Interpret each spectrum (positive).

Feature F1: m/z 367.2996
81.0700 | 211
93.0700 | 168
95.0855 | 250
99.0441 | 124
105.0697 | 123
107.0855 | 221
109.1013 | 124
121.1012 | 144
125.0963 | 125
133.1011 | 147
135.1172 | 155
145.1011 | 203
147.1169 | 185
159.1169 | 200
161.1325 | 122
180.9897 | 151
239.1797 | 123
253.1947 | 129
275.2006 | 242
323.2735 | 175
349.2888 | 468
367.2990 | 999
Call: Ion formula C26H39O+; adduct and structure open. Likely class: Steroids and steroid derivatives. Estimated probability 0.97. RT = 4.8 min.
Peak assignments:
- 81.0700 = C6H9+
- 93.0700 = C7H9+
- 95.0855 = C7H11+
- 105.0697 = C8H9+
- 107.0855 = C8H11+
- 109.1013 = C8H13+
- 121.1012 = C9H13+
- 125.0963 = C8H13O+
- 133.1011 = C10H13+
- 135.1172 = C10H15+
- 145.1011 = C11H13+
- 147.1169 = C11H15+
- 159.1169 = C12H15+
- 161.1325 = C12H17+
- 239.1797 = C18H23+
- 253.1947 = C19H25+
- 323.2735 = C24H35+ loss of C2H4O
- 349.2888 = C26H37+ loss of H2O
- 367.2990 = C26H39O+ precursor

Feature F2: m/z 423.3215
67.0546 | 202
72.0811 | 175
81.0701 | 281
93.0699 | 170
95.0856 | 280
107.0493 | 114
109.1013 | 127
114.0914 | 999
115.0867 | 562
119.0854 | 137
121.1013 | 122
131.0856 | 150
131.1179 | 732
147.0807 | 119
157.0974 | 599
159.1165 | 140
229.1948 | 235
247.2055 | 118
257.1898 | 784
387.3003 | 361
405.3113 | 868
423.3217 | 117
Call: C24H43N2O4+; most likely C24H42N2O4 as [M+H]+. No structure assigned. Estimated probability 0.88. RT = 4.8 min.
Peak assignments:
- 67.0546 = C5H7+
- 72.0811 = C4H10N+
- 81.0701 = C6H9+
- 93.0699 = C7H9+
- 95.0856 = C7H11+
- 107.0493 = C7H7O+
- 109.1013 = C8H13+
- 114.0914 = C6H12NO+
- 115.0867 = C5H11N2O+
- 119.0854 = C9H11+
- 121.1013 = C9H13+
- 131.0856 = C10H11+
- 131.1179 = C6H15N2O+
- 147.0807 = C10H11O+
- 157.0974 = C7H13N2O2+
- 159.1165 = C12H15+
- 229.1948 = C17H25+
- 247.2055 = C17H27O+
- 387.3003 = C24H39N2O2+ loss of 2 H2O
- 405.3113 = C24H41N2O3+ loss of H2O
- 423.3217 = C24H43N2O4+ precursor

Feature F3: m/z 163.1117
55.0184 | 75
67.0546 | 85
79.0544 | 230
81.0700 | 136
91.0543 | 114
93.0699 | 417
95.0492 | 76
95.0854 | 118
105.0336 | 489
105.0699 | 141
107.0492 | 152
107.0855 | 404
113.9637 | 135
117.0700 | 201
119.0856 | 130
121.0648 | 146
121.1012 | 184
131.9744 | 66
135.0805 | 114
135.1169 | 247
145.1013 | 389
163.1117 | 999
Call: Ion formula C11H15O+; adduct and structure open. Estimated probability 1.00. RT = 4.8 min.
Peak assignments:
- 55.0184 = C3H3O+
- 67.0546 = C5H7+ loss of C6H8O
- 79.0544 = C6H7+ loss of C5H8O
- 81.0700 = C6H9+ loss of C5H6O
- 91.0543 = C7H7+ loss of C4H8O
- 93.0699 = C7H9+ loss of C4H6O
- 95.0492 = C6H7O+ loss of C5H8
- 95.0854 = C7H11+ loss of C4H4O
- 105.0336 = C7H5O+ loss of C4H10
- 105.0699 = C8H9+ loss of C3H6O
- 107.0492 = C7H7O+ loss of C4H8
- 107.0855 = C8H11+ loss of C3H4O
- 117.0700 = C9H9+ loss of C2H6O
- 119.0856 = C9H11+ loss of C2H4O
- 121.0648 = C8H9O+ loss of C3H6
- 121.1012 = C9H13+ loss of C2H2O
- 135.0805 = C9H11O+ loss of C2H4
- 135.1169 = C10H15+ loss of CO
- 145.1013 = C11H13+ loss of H2O
- 163.1117 = C11H15O+ precursor

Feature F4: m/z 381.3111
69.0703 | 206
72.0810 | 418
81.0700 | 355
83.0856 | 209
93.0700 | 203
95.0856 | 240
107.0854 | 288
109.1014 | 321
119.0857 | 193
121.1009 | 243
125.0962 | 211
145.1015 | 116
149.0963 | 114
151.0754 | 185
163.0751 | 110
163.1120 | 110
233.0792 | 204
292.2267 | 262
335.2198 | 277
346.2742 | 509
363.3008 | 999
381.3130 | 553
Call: Tentative composition C22H41N2O3+. Estimated probability 0.53. RT = 4.9 min.
Peak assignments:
- 69.0703 = C5H9+
- 72.0810 = C4H10N+
- 81.0700 = C6H9+
- 83.0856 = C6H11+
- 93.0700 = C7H9+
- 95.0856 = C7H11+
- 107.0854 = C8H11+
- 109.1014 = C8H13+
- 119.0857 = C9H11+
- 121.1009 = C9H13+
- 125.0962 = C8H13O+
- 145.1015 = C11H13+
- 149.0963 = C10H13O+
- 151.0754 = C9H11O2+
- 163.0751 = C10H11O2+
- 163.1120 = C11H15O+
- 292.2267 = C18H30NO2+ loss of C4H11NO
- 346.2742 = C22H36NO2+ loss of H2O + NH3
- 363.3008 = C22H39N2O2+ loss of H2O
- 381.3130 = C22H41N2O3+ precursor

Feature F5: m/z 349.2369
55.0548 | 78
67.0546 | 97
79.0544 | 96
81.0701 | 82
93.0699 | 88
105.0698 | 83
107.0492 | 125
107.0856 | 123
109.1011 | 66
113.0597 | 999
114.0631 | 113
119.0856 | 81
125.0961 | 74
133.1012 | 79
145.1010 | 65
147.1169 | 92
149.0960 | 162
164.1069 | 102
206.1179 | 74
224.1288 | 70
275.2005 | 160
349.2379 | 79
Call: Ion formula C21H33O4+; adduct and structure open. Estimated probability 1.00. RT = 4.9 min.
Peak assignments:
- 55.0548 = C4H7+
- 67.0546 = C5H7+
- 79.0544 = C6H7+
- 81.0701 = C6H9+
- 93.0699 = C7H9+
- 105.0698 = C8H9+
- 107.0492 = C7H7O+
- 107.0856 = C8H11+
- 109.1011 = C8H13+
- 113.0597 = C6H9O2+
- 119.0856 = C9H11+
- 125.0961 = C8H13O+
- 133.1012 = C10H13+
- 145.1010 = C11H13+
- 147.1169 = C11H15+
- 149.0960 = C10H13O+
- 275.2005 = C18H27O2+ loss of C3H6O2
- 349.2379 = C21H33O4+ precursor

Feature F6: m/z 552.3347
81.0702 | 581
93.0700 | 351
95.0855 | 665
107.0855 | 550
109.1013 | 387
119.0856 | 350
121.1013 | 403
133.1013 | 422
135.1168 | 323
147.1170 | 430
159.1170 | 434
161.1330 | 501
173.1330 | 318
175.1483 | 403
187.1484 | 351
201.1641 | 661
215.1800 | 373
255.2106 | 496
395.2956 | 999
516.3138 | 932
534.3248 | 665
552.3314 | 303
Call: Ion formula C30H50NO6S+; adduct and structure open. Likely class: Steroids and steroid derivatives. Estimated probability 0.94. RT = 4.9 min.
Peak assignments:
- 81.0702 = C6H9+
- 93.0700 = C7H9+
- 95.0855 = C7H11+
- 107.0855 = C8H11+
- 109.1013 = C8H13+
- 119.0856 = C9H11+
- 121.1013 = C9H13+
- 133.1013 = C10H13+
- 135.1168 = C10H15+
- 147.1170 = C11H15+
- 159.1170 = C12H15+
- 161.1330 = C12H17+
- 173.1330 = C13H17+
- 175.1483 = C13H19+
- 187.1484 = C14H19+
- 201.1641 = C15H21+
- 215.1800 = C16H23+
- 255.2106 = C19H27+
- 395.2956 = C27H39O2+
- 516.3138 = C30H46NO4S+ loss of 2 H2O
- 534.3248 = C30H48NO5S+ loss of H2O
- 552.3314 = C30H50NO6S+ precursor

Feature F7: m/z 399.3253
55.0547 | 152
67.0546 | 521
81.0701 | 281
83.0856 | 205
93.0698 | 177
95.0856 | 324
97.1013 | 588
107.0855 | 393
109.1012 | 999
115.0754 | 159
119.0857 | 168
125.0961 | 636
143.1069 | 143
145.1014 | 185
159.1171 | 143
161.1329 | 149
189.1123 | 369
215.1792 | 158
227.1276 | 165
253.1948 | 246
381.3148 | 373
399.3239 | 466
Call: Ion formula C27H43O2+; adduct and structure open. Likely class: Steroids and steroid derivatives. Estimated probability 1.00. RT = 4.9 min.
Peak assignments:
- 55.0547 = C4H7+
- 67.0546 = C5H7+
- 81.0701 = C6H9+
- 83.0856 = C6H11+
- 93.0698 = C7H9+
- 95.0856 = C7H11+
- 97.1013 = C7H13+
- 107.0855 = C8H11+
- 109.1012 = C8H13+
- 115.0754 = C6H11O2+
- 119.0857 = C9H11+
- 125.0961 = C8H13O+
- 143.1069 = C8H15O2+
- 145.1014 = C11H13+
- 159.1171 = C12H15+
- 161.1329 = C12H17+
- 215.1792 = C16H23+
- 253.1948 = C19H25+
- 381.3148 = C27H41O+ loss of H2O
- 399.3239 = C27H43O2+ precursor

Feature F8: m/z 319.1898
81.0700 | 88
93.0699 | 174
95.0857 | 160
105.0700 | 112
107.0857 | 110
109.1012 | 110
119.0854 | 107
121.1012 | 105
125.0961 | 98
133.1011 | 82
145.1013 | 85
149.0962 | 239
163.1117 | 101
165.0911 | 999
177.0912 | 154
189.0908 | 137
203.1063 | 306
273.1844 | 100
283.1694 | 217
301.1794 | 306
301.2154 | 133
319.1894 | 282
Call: Ion formula C19H27O4+; adduct and structure open. Estimated probability 1.00. RT = 4.9 min.
Peak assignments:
- 81.0700 = C6H9+
- 93.0699 = C7H9+
- 95.0857 = C7H11+
- 105.0700 = C8H9+
- 107.0857 = C8H11+
- 109.1012 = C8H13+
- 119.0854 = C9H11+
- 121.1012 = C9H13+
- 125.0961 = C8H13O+
- 133.1011 = C10H13+
- 145.1013 = C11H13+
- 149.0962 = C10H13O+
- 163.1117 = C11H15O+
- 165.0911 = C10H13O2+
- 177.0912 = C11H13O2+
- 189.0908 = C12H13O2+
- 203.1063 = C13H15O2+
- 273.1844 = C18H25O2+ loss of CH2O2
- 283.1694 = C19H23O2+ loss of 2 H2O
- 301.1794 = C19H25O3+ loss of H2O
- 319.1894 = C19H27O4+ precursor

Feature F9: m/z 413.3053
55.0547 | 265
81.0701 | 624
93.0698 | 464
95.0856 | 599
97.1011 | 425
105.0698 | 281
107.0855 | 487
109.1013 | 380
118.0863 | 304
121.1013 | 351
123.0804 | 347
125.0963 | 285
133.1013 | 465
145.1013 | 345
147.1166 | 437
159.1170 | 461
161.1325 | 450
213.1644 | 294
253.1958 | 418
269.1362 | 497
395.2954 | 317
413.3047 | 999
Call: Ion formula C27H41O3+; adduct and structure open. Likely class: Steroids and steroid derivatives. Estimated probability 1.00. RT = 4.9 min.
Peak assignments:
- 55.0547 = C4H7+
- 81.0701 = C6H9+
- 93.0698 = C7H9+
- 95.0856 = C7H11+
- 97.1011 = C7H13+
- 105.0698 = C8H9+
- 107.0855 = C8H11+
- 109.1013 = C8H13+
- 121.1013 = C9H13+
- 123.0804 = C8H11O+
- 125.0963 = C8H13O+
- 133.1013 = C10H13+
- 145.1013 = C11H13+
- 147.1166 = C11H15+
- 159.1170 = C12H15+
- 161.1325 = C12H17+
- 213.1644 = C16H21+
- 253.1958 = C19H25+
- 395.2954 = C27H39O2+ loss of H2O
- 413.3047 = C27H41O3+ precursor

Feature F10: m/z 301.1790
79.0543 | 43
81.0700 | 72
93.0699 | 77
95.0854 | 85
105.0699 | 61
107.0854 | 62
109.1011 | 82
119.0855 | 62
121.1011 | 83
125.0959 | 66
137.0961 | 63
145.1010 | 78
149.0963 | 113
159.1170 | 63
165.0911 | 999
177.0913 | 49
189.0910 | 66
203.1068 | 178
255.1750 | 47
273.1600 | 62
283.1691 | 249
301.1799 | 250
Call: Ion formula C19H25O3+; adduct and structure open. Estimated probability 0.96. May be an in-source fragment of F8. RT = 4.9 min.
Peak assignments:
- 79.0543 = C6H7+
- 81.0700 = C6H9+
- 93.0699 = C7H9+
- 95.0854 = C7H11+
- 105.0699 = C8H9+
- 107.0854 = C8H11+
- 109.1011 = C8H13+
- 119.0855 = C9H11+
- 121.1011 = C9H13+
- 125.0959 = C8H13O+
- 137.0961 = C9H13O+
- 145.1010 = C11H13+
- 149.0963 = C10H13O+
- 159.1170 = C12H15+
- 165.0911 = C10H13O2+
- 177.0913 = C11H13O2+
- 189.0910 = C12H13O2+
- 203.1068 = C13H15O2+ loss of C6H10O
- 255.1750 = C18H23O+ loss of CH2O2
- 283.1691 = C19H23O2+ loss of H2O
- 301.1799 = C19H25O3+ precursor

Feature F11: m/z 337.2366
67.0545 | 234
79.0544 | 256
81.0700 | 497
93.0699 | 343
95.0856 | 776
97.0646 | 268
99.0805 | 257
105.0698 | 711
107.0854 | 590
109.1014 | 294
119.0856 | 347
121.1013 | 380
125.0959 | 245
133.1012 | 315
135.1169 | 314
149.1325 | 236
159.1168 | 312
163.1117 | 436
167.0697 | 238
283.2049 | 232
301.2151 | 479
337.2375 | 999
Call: Ion formula C20H33O4+; adduct and structure open. Estimated probability 1.00. RT = 4.9 min.
Peak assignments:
- 67.0545 = C5H7+
- 79.0544 = C6H7+
- 81.0700 = C6H9+
- 93.0699 = C7H9+
- 95.0856 = C7H11+
- 97.0646 = C6H9O+
- 99.0805 = C6H11O+
- 105.0698 = C8H9+
- 107.0854 = C8H11+
- 109.1014 = C8H13+
- 119.0856 = C9H11+
- 121.1013 = C9H13+
- 125.0959 = C8H13O+
- 133.1012 = C10H13+
- 135.1169 = C10H15+
- 149.1325 = C11H17+
- 159.1168 = C12H15+
- 163.1117 = C11H15O+
- 167.0697 = C9H11O3+
- 283.2049 = C20H27O+ loss of 3 H2O
- 301.2151 = C20H29O2+ loss of 2 H2O
- 337.2375 = C20H33O4+ precursor

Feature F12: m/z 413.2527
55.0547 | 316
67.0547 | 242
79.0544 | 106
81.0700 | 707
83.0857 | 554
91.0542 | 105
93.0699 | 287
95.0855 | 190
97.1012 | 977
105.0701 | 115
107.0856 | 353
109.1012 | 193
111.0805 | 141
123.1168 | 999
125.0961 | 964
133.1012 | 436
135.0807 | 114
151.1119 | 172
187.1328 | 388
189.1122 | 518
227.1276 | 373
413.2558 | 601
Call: Tentative composition C22H37O7+. Estimated probability 0.56. RT = 5.0 min.
Peak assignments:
- 55.0547 = C4H7+
- 67.0547 = C5H7+
- 79.0544 = C6H7+
- 81.0700 = C6H9+
- 83.0857 = C6H11+
- 91.0542 = C7H7+
- 93.0699 = C7H9+
- 95.0855 = C7H11+
- 97.1012 = C7H13+
- 105.0701 = C8H9+
- 107.0856 = C8H11+
- 109.1012 = C8H13+
- 111.0805 = C7H11O+
- 123.1168 = C9H15+
- 125.0961 = C8H13O+
- 133.1012 = C10H13+
- 135.0807 = C9H11O+
- 151.1119 = C10H15O+
- 187.1328 = C10H19O3+
- 189.1122 = C9H17O4+
- 227.1276 = C12H19O4+
- 413.2558 = C22H37O7+ precursor

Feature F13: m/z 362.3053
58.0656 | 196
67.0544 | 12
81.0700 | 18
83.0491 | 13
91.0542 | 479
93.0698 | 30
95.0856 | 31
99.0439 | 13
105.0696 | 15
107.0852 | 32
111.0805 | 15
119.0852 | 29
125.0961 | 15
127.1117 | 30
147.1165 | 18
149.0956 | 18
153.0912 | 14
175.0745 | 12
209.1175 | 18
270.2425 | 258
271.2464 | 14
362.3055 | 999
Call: Ion formula C23H40NO2+; adduct and structure open. Estimated probability 1.00. RT = 5.0 min.
Peak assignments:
- 58.0656 = C3H8N+
- 91.0542 = C7H7+
- 93.0698 = C7H9+
- 95.0856 = C7H11+
- 107.0852 = C8H11+
- 119.0852 = C9H11+
- 127.1117 = C8H15O+
- 270.2425 = C16H32NO2+ loss of C7H8
- 362.3055 = C23H40NO2+ precursor

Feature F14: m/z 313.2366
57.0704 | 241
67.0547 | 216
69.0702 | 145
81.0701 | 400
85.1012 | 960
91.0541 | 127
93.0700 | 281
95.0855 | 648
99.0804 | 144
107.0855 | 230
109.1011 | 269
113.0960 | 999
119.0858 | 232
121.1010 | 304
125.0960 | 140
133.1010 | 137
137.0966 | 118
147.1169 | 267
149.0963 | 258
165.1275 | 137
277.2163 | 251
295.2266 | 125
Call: Ion formula C18H33O4+; adduct and structure open. Estimated probability 0.99. RT = 5.0 min.
Peak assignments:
- 57.0704 = C4H9+
- 67.0547 = C5H7+
- 69.0702 = C5H9+
- 81.0701 = C6H9+
- 85.1012 = C6H13+
- 91.0541 = C7H7+
- 93.0700 = C7H9+
- 95.0855 = C7H11+
- 99.0804 = C6H11O+
- 107.0855 = C8H11+
- 109.1011 = C8H13+
- 113.0960 = C7H13O+
- 119.0858 = C9H11+
- 121.1010 = C9H13+
- 125.0960 = C8H13O+
- 133.1010 = C10H13+
- 137.0966 = C9H13O+
- 147.1169 = C11H15+
- 149.0963 = C10H13O+
- 165.1275 = C11H17O+
- 277.2163 = C18H29O2+ loss of 2 H2O
- 295.2266 = C18H31O3+ loss of H2O
Chance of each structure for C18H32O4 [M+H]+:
- 10,12-dioxooctadecanoic acid, CCCCCCC(=O)CC(=O)CCCCCCCCC(=O)O (0.13)
- other (0.87)

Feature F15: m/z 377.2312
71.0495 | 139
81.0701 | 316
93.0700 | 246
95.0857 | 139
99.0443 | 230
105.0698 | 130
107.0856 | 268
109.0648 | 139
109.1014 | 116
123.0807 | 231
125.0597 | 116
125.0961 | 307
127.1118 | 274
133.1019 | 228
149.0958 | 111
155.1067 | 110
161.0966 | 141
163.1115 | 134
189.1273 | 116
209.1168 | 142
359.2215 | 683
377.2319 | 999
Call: Ion formula C22H33O5+; adduct and structure open. Estimated probability 0.98. RT = 5.0 min.
Peak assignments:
- 71.0495 = C4H7O+
- 81.0701 = C6H9+
- 93.0700 = C7H9+
- 95.0857 = C7H11+
- 99.0443 = C5H7O2+
- 105.0698 = C8H9+
- 107.0856 = C8H11+
- 109.0648 = C7H9O+
- 109.1014 = C8H13+
- 123.0807 = C8H11O+
- 125.0597 = C7H9O2+
- 125.0961 = C8H13O+
- 127.1118 = C8H15O+
- 133.1019 = C10H13+
- 149.0958 = C10H13O+
- 155.1067 = C9H15O2+
- 161.0966 = C11H13O+
- 163.1115 = C11H15O+
- 189.1273 = C13H17O+
- 209.1168 = C12H17O3+
- 359.2215 = C22H31O4+ loss of H2O
- 377.2319 = C22H33O5+ precursor

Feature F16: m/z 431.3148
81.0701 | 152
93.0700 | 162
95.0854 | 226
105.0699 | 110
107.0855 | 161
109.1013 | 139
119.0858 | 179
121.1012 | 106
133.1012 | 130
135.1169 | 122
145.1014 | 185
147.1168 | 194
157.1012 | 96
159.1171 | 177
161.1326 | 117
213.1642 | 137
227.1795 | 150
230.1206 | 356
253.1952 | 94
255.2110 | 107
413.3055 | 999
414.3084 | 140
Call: Ion formula C27H43O4+; adduct and structure open. Estimated probability 1.00. RT = 5.0 min.
Peak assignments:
- 81.0701 = C6H9+
- 93.0700 = C7H9+
- 95.0854 = C7H11+
- 105.0699 = C8H9+
- 107.0855 = C8H11+
- 109.1013 = C8H13+
- 119.0858 = C9H11+
- 121.1012 = C9H13+
- 133.1012 = C10H13+
- 135.1169 = C10H15+
- 145.1014 = C11H13+
- 147.1168 = C11H15+
- 157.1012 = C12H13+
- 159.1171 = C12H15+
- 161.1326 = C12H17+
- 213.1642 = C16H21+
- 227.1795 = C17H23+
- 253.1952 = C19H25+
- 255.2110 = C19H27+
- 413.3055 = C27H41O3+ loss of H2O

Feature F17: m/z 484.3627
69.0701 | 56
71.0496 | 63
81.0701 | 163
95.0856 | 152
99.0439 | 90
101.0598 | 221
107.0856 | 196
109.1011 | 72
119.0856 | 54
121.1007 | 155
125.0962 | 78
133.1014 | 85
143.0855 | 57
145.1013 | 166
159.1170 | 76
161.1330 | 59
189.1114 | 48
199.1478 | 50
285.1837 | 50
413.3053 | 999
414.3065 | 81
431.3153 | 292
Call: C27H50NO6+; most likely C27H46O6 as [M+NH4]+. No structure assigned. Likely class: Steroids and steroid derivatives. Estimated probability 0.92. RT = 5.0 min.
Peak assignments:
- 69.0701 = C5H9+
- 71.0496 = C4H7O+
- 81.0701 = C6H9+
- 95.0856 = C7H11+
- 99.0439 = C5H7O2+
- 101.0598 = C5H9O2+
- 107.0856 = C8H11+
- 109.1011 = C8H13+
- 119.0856 = C9H11+
- 121.1007 = C9H13+
- 125.0962 = C8H13O+
- 133.1014 = C10H13+
- 143.0855 = C11H11+
- 145.1013 = C11H13+
- 159.1170 = C12H15+
- 161.1330 = C12H17+
- 189.1114 = C9H17O4+
- 199.1478 = C15H19+
- 413.3053 = C27H41O3+ loss of H9NO3
- 431.3153 = C27H43O4+ loss of 2 H2O + NH3
Chance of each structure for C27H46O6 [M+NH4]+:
- CC(CCC(O)C(C)C(=O)O)C1CCC2C3C(O)CC4CC(O)CCC4(C)C3CC(O)C12C (0.09)
- CC(CC(O)CC(C)C1CCC2C3C(O)CC4CC(O)CCC4(C)C3CC(O)C12C)C(=O)O (0.05)
- COCCOC(=O)CCC(C)C1CCC2C3C(O)CC4CC(O)CCC4(C)C3CC(O)C12C (0.04)
- CC(CCC(=O)O)C1CCC2C3C(O)CC4CC(O)CC(O)(C(C)C)C4(C)C3CC(O)C12C (0.04)
- other (0.78)

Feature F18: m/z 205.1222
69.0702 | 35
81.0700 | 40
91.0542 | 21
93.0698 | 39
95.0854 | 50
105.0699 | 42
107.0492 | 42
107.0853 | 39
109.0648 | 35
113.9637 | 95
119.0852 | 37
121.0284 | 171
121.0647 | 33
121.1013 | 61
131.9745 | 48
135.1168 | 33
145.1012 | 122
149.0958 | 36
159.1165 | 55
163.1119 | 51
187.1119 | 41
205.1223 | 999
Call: Ion formula C13H17O2+; adduct and structure open. Estimated probability 0.99. RT = 5.0 min.
Peak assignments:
- 69.0702 = C5H9+
- 81.0700 = C6H9+
- 91.0542 = C7H7+
- 93.0698 = C7H9+
- 95.0854 = C7H11+
- 105.0699 = C8H9+
- 107.0492 = C7H7O+ loss of C6H10O
- 107.0853 = C8H11+ loss of C5H6O2
- 109.0648 = C7H9O+ loss of C6H8O
- 119.0852 = C9H11+ loss of C4H6O2
- 121.0284 = C7H5O2+ loss of C6H12
- 121.0647 = C8H9O+ loss of C5H8O
- 121.1013 = C9H13+ loss of C4H4O2
- 135.1168 = C10H15+ loss of C3H2O2
- 145.1012 = C11H13+ loss of C2H4O2
- 149.0958 = C10H13O+ loss of C3H4O
- 159.1165 = C12H15+ loss of CH2O2
- 163.1119 = C11H15O+ loss of C2H2O
- 187.1119 = C13H15O+ loss of H2O
- 205.1223 = C13H17O2+ precursor

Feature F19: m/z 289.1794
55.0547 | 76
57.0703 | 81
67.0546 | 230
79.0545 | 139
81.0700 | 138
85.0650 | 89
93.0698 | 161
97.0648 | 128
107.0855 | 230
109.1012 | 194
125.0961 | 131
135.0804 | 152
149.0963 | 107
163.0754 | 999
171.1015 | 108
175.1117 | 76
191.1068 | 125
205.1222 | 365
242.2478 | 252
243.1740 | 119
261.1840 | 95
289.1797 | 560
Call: Ion formula C18H25O3+; adduct and structure open. Estimated probability 1.00. RT = 5.0 min.
Peak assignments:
- 55.0547 = C4H7+
- 57.0703 = C4H9+
- 67.0546 = C5H7+
- 79.0545 = C6H7+
- 81.0700 = C6H9+
- 85.0650 = C5H9O+
- 93.0698 = C7H9+
- 97.0648 = C6H9O+
- 107.0855 = C8H11+
- 109.1012 = C8H13+
- 125.0961 = C8H13O+
- 135.0804 = C9H11O+
- 149.0963 = C10H13O+
- 163.0754 = C10H11O2+
- 171.1015 = C9H15O3+
- 175.1117 = C12H15O+
- 191.1068 = C12H15O2+ loss of C6H10O
- 205.1222 = C13H17O2+ loss of C5H8O
- 243.1740 = C17H23O+ loss of CH2O2
- 261.1840 = C17H25O2+ loss of CO
- 289.1797 = C18H25O3+ precursor

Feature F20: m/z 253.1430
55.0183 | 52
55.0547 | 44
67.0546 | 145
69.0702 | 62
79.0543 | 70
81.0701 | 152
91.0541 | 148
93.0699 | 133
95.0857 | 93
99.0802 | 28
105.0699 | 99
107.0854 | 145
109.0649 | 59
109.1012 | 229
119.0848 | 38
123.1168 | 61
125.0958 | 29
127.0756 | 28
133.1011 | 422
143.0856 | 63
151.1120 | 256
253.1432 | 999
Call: Ion formula C14H21O4+; adduct and structure open. Estimated probability 0.99. RT = 5.0 min.
Peak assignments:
- 55.0183 = C3H3O+
- 55.0547 = C4H7+
- 67.0546 = C5H7+
- 69.0702 = C5H9+
- 79.0543 = C6H7+
- 81.0701 = C6H9+
- 91.0541 = C7H7+
- 93.0699 = C7H9+
- 95.0857 = C7H11+
- 99.0802 = C6H11O+
- 105.0699 = C8H9+
- 107.0854 = C8H11+
- 109.0649 = C7H9O+
- 109.1012 = C8H13+
- 119.0848 = C9H11+
- 123.1168 = C9H15+
- 125.0958 = C8H13O+
- 127.0756 = C7H11O2+
- 133.1011 = C10H13+
- 143.0856 = C11H11+
- 151.1120 = C10H15O+
- 253.1432 = C14H21O4+ precursor

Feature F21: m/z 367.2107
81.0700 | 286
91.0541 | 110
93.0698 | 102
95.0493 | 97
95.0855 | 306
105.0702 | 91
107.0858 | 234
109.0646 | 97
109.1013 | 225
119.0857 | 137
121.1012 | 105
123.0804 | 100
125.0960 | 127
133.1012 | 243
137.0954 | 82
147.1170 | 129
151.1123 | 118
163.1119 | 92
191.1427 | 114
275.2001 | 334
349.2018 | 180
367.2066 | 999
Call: Unassigned. RT = 5.0 min

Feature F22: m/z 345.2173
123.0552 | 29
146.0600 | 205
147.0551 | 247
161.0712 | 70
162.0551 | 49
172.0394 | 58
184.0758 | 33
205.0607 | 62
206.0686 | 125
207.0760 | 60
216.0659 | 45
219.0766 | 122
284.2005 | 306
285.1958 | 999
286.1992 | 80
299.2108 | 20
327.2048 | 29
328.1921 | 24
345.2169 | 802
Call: C20H29N2O3+; most likely C20H28N2O3 as [M+H]+. No structure assigned. Estimated probability 0.86. RT = 5.1 min.
Peak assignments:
- 146.0600 = C9H8NO+
- 147.0551 = C8H7N2O+
- 161.0712 = C9H9N2O+
- 162.0551 = C9H8NO2+
- 172.0394 = C10H6NO2+
- 205.0607 = C10H9N2O3+
- 206.0686 = C10H10N2O3+•
- 207.0760 = C10H11N2O3+
- 216.0659 = C12H10NO3+
- 219.0766 = C11H11N2O3+
- 284.2005 = C19H26NO+ loss of CH3NO2
- 285.1958 = C18H25N2O+ loss of C2H4O2
- 345.2169 = C20H29N2O3+ precursor

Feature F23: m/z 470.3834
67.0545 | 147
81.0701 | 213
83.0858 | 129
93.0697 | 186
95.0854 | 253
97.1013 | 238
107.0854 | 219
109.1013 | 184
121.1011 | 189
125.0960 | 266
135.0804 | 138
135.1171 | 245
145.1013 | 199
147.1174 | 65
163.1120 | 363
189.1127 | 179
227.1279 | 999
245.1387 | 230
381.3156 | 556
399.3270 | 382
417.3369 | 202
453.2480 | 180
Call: Ion formula C27H52NO5+; adduct and structure open. Estimated probability 0.97. RT = 5.1 min.
Peak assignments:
- 67.0545 = C5H7+
- 81.0701 = C6H9+
- 83.0858 = C6H11+
- 93.0697 = C7H9+
- 95.0854 = C7H11+
- 97.1013 = C7H13+
- 107.0854 = C8H11+
- 109.1013 = C8H13+
- 121.1011 = C9H13+
- 125.0960 = C8H13O+
- 135.0804 = C9H11O+
- 135.1171 = C10H15+
- 145.1013 = C11H13+
- 147.1174 = C11H15+
- 163.1120 = C11H15O+
- 189.1127 = C9H17O4+
- 227.1279 = C12H19O4+
- 245.1387 = C12H21O5+
- 381.3156 = C27H41O+ loss of H11NO4
- 399.3270 = C27H43O2+ loss of H9NO3
- 417.3369 = C27H45O3+ loss of 2 H2O + NH3

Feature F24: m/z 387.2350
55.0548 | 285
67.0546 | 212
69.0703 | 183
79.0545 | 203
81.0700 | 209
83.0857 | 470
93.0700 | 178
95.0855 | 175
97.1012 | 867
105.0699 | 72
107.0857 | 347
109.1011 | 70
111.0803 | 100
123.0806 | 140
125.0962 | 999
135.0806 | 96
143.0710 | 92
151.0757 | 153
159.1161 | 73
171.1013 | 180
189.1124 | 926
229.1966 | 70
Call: Ion formula C20H35O7+; adduct and structure open. Estimated probability 1.00. RT = 5.1 min.
Peak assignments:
- 55.0548 = C4H7+
- 67.0546 = C5H7+
- 69.0703 = C5H9+
- 79.0545 = C6H7+
- 81.0700 = C6H9+
- 83.0857 = C6H11+
- 93.0700 = C7H9+
- 95.0855 = C7H11+
- 97.1012 = C7H13+
- 105.0699 = C8H9+
- 107.0857 = C8H11+
- 109.1011 = C8H13+
- 111.0803 = C7H11O+
- 123.0806 = C8H11O+
- 125.0962 = C8H13O+
- 135.0806 = C9H11O+
- 143.0710 = C7H11O3+
- 151.0757 = C9H11O2+
- 159.1161 = C12H15+
- 171.1013 = C9H15O3+
- 189.1124 = C9H17O4+

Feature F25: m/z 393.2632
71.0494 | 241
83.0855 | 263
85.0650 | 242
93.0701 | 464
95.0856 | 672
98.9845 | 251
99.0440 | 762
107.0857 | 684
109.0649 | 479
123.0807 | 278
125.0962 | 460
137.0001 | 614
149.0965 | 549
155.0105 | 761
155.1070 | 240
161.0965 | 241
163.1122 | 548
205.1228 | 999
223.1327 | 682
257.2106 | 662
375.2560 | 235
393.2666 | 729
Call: Ion formula C23H37O5+; adduct and structure open. Estimated probability 0.98. RT = 5.1 min.
Peak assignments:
- 71.0494 = C4H7O+
- 83.0855 = C6H11+
- 85.0650 = C5H9O+
- 93.0701 = C7H9+
- 95.0856 = C7H11+
- 99.0440 = C5H7O2+
- 107.0857 = C8H11+
- 109.0649 = C7H9O+
- 123.0807 = C8H11O+
- 125.0962 = C8H13O+
- 149.0965 = C10H13O+
- 155.1070 = C9H15O2+
- 161.0965 = C11H13O+
- 163.1122 = C11H15O+
- 205.1228 = C13H17O2+
- 223.1327 = C13H19O3+
- 257.2106 = C15H29O3+
- 393.2666 = C23H37O5+ precursor

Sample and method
Organism or sample type: Homo sapiens
Mass spectrometer: Q Exactive
Treatment: sleep restriction/sleep loss
Method: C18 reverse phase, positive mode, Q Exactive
Time: visit 1
Extract: ethanol-water (9:1)
Material: stool
Title: ONR Primary - Stool
